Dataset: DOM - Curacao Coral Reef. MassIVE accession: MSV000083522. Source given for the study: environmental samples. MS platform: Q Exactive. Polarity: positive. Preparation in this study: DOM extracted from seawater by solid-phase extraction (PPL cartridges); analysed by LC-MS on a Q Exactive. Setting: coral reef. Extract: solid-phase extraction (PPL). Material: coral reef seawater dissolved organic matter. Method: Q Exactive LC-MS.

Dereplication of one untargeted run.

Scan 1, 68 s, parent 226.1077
dominant (over 70%): 208.097 [C11H14NO3+ (H2O lost)]
minor (10 to 30%): 181.050 [C9H9O4+ (C2H7N lost)], 163.039 [C9H7O3+ (C2H9NO lost)]
trace (up to 10%): 145.050 [C6H9O4+ (C5H7N lost)], 226.106 [C11H16NO4+ precursor], 85.029 [C4H5O2+], 177.076, 127.039 [C6H7O3+ (C5H9NO lost)], 159.066, 99.044, 208.133, 135.044, 128.016, 165.055, 141.055, 97.028, 81.034, 113.060
ID: Ion C11H16NO4+, likely [M+H]+ of C11H15NO4; structure open. (p = 0.76)

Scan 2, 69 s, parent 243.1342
dominant (over 70%): 243.134 [C11H19N2O4+ precursor]
trace (up to 10%): 116.071 [C5H10NO2+], 226.144, 140.071 [C7H10NO2+], 130.086 [C6H12NO2+], 98.096 [C6H12N+], 225.160, 114.091 [C6H12NO+], 96.081 [C6H10N+], 201.124 [C9H17N2O3+ (C2H2O lost)], 225.124 [C11H17N2O3+ (H2O lost)], 112.076 [C6H10NO+], 94.065 [C6H8N+], 146.097 [C10H12N+ (CH7NO4 lost)], 81.070 [C6H9+], 82.065 [C5H8N+], 117.070 [C9H9+], 199.123
ID: Composition C11H19N2O4+; not identified further. (p = 1.00)

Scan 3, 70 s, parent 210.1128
dominant (over 70%): 192.102 [C11H14NO2+ (H2O lost)]
minor (10 to 30%): 165.055 [C9H9O3+ (C2H7N lost)], 210.112 [C11H16NO3+ precursor], 119.049 [C8H7O+ (C3H9NO2 lost)]
trace (up to 10%): 147.044 [C9H7O2+ (C2H9NO lost)], 85.029, 149.060, 164.107, 99.044, 87.044, 101.023, 161.081, 91.054, 143.070
ID: Ion C11H16NO3+, likely [M+H]+ of C11H15NO3; structure open. (p = 0.96)
